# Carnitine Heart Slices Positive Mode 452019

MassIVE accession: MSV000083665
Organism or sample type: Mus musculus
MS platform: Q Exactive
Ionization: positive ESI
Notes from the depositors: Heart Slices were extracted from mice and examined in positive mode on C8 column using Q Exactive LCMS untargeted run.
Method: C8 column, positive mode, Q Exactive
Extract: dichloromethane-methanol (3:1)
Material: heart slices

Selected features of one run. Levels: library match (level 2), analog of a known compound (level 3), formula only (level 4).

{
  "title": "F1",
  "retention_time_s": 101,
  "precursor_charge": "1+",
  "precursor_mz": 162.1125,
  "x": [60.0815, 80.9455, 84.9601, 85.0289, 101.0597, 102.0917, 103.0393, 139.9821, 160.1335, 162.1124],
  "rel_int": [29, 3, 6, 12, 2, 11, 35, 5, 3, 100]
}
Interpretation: Formula C7H15NO3, ion [M+H]+. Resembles Carnitine (C(=O)([O-])CC(O)C[N+](C)(C)C) but not peak for peak; possibly an isomer.
Peaks:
60.0815 C3H10N+
85.0289 C4H5O2+ (C3H11NO lost)
102.0917 C5H12NO+ (C2H4O2 lost)
103.0393 C4H7O3+ (C3H9N lost)
162.1124 C7H16NO3+ (precursor)

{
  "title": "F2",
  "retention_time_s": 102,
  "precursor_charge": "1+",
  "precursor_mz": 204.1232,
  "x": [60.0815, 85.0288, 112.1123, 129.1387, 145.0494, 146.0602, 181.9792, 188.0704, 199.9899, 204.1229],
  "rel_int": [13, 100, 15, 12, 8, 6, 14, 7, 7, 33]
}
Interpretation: C9H17NO4, [M+H]+: Acetylcarnitine or an isomer (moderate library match). O(C(C)=O)C(CC(=O)[O-])C[N+](C)(C)C Lipid shorthand: CAR 2:0. Compound class: Lipids and lipid-like molecules / Fatty Acyls.
Peaks:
60.0815 C3H10N+
85.0288 C4H5O2+
145.0494 C6H9O4+ (C3H9N lost)
204.1229 C9H18NO4+ (precursor)

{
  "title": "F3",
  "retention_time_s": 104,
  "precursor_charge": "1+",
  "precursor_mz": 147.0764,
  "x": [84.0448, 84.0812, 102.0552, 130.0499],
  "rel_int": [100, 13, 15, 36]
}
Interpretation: Putatively Glutamine (C5H10N2O3, [M+H]+): N=C(O)CCC(N)C(=O)O.
Peaks:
84.0448 C4H6NO+ (CH5NO2 lost)
102.0552 C4H8NO2+ (CH3NO lost)
130.0499 C5H8NO3+ (NH3 lost)

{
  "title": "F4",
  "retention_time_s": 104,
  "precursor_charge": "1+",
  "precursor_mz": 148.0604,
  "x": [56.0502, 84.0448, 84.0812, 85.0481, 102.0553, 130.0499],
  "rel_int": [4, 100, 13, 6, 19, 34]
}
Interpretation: [M+H]+ of glutamic acid (C5H9NO4); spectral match. NC(CCC(=O)O)C(=O)O.
Peaks:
56.0502 C3H6N+ (C2H4O4 lost)
84.0448 C4H6NO+ (CH2O2 + H2O lost)
102.0553 C4H8NO2+ (CH2O2 lost)
130.0499 C5H8NO3+ (H2O lost)

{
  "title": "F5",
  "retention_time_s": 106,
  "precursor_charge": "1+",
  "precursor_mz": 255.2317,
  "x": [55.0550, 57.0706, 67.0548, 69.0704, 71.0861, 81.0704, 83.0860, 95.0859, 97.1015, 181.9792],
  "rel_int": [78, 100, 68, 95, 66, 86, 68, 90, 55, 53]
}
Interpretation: Composition C16H31O2+; not identified further.
Peaks:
55.0550 C4H7+
57.0706 C4H9+
67.0548 C5H7+
69.0704 C5H9+
71.0861 C5H11+
81.0704 C6H9+
83.0860 C6H11+
95.0859 C7H11+
97.1015 C7H13+

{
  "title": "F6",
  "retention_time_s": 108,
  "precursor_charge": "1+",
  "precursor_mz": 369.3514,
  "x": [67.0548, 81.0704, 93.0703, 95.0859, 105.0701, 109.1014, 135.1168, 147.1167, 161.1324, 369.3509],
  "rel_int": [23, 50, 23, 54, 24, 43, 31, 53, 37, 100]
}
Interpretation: Composition C27H45+; not identified further. Likely class: Steroids and steroid derivatives.
Peaks:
67.0548 C5H7+
81.0704 C6H9+
93.0703 C7H9+
95.0859 C7H11+
105.0701 C8H9+
109.1014 C8H13+
135.1168 C10H15+
147.1167 C11H15+
161.1324 C12H17+
369.3509 C27H45+ (precursor)
Chance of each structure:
Cholestan-3-One, CC(C)CCCC(C)C1CCC2C3CCC4CC(=O)CCC4(C)C3CCC12C as [M+H-H2O]+, p=18%
5-beta-cholestan-3-beta,6-beta-diol, CC(C)CCCC(C)C1CCC2C3CC(O)C4CC(O)CCC4(C)C3CCC12C as [M+H-2H2O]+, p=7%
5beta-cholestane-3alpha,7alpha-diol, CC(C)CCCC(C)C1CCC2C3C(O)CC4CC(O)CCC4(C)C3CCC12C as [M+H-2H2O]+, p=6%
5alpha-Hydroxycholesterol, CC(C)CCCC(C)C1CCC2C3CCC4(O)CC(O)CCC4(C)C3CCC12C as [M+H-2H2O]+, p=6%
CC(C)CCCC(C)C1CCC2C3CCC4CC(O)CC(O)C4(C)C3CCC12C as [M+H-2H2O]+, p=5%
none of these, p=58%

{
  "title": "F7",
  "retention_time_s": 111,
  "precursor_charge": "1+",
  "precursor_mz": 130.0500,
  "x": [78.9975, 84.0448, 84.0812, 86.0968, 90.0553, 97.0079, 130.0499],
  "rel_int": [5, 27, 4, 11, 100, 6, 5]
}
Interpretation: Composition C5H8NO3+; not identified further.
Peaks:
84.0448 C4H6NO+ (CH2O2 lost)
130.0499 C5H8NO3+ (precursor)
Chance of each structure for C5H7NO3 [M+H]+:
Pyroglutamic acid, O=C1CCC(C(=O)O)N1, p=13%
none of these, p=87%

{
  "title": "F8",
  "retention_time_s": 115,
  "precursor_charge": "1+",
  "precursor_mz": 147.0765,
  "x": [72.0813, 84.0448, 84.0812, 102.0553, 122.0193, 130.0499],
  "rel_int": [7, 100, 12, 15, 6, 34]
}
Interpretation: Glutamine, C5H10N2O3, [M+H]+, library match (level 2). SMILES N=C(O)CCC(N)C(=O)O Stereochemistry is not determined. (Organic acids and derivatives / Carboxylic acids and derivatives).
Peaks:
84.0448 C4H6NO+ (CH5NO2 lost)
102.0553 C4H8NO2+ (CH3NO lost)
130.0499 C5H8NO3+ (NH3 lost)

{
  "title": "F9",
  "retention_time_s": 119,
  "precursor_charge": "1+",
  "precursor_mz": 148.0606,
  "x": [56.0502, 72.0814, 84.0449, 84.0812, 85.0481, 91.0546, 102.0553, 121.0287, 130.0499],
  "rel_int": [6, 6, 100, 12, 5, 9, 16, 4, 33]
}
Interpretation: [M+H]+ of C5H9NO4: glutamic acid, NC(CCC(=O)O)C(=O)O. Likely class: Carboxylic acids and derivatives.
Peaks:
56.0502 C3H6N+ (C2H4O4 lost)
84.0449 C4H6NO+ (CH2O2 + H2O lost)
102.0553 C4H8NO2+ (CH2O2 lost)
130.0499 C5H8NO3+ (H2O lost)
Chance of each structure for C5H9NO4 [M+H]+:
glutamic acid, NC(CCC(=O)O)C(=O)O, p=95%
none of these, p=5%

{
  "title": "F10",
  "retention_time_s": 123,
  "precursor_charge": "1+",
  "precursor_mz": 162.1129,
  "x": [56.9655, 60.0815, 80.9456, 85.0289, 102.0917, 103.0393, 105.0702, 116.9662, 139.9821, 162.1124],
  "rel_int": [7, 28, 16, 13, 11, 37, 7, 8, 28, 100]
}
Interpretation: Composition C7H16NO3+; not identified further.
Peaks:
60.0815 C3H10N+
85.0289 C4H5O2+ (C3H11NO lost)
102.0917 C5H12NO+ (C2H4O2 lost)
103.0393 C4H7O3+ (C3H9N lost)
162.1124 C7H16NO3+ (precursor)

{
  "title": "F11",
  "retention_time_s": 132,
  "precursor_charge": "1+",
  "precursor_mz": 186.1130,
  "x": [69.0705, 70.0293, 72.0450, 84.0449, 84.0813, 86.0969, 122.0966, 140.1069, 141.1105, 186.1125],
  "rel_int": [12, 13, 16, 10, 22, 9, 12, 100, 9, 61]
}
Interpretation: Likely formula C9H15NO3 ([M+H]+, ion C9H16NO3+).
Peaks:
69.0705 C5H9+
70.0293 C3H4NO+
72.0450 C3H6NO+
84.0449 C4H6NO+
84.0813 C5H10N+
86.0969 C5H12N+
122.0966 C8H12N+ (CH2O2 + H2O lost)
140.1069 C8H14NO+ (CH2O2 lost)
186.1125 C9H16NO3+ (precursor)

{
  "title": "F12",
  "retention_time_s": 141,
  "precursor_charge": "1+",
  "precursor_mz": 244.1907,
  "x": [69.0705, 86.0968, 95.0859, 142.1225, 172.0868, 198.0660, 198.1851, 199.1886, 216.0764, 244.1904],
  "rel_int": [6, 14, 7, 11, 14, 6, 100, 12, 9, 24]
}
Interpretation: Likely formula C13H25NO3 ([M+H]+, ion C13H26NO3+).
Peaks:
69.0705 C5H9+
86.0968 C5H12N+
95.0859 C7H11+
142.1225 C8H16NO+
198.1851 C12H24NO+ (CH2O2 lost)
244.1904 C13H26NO3+ (precursor)
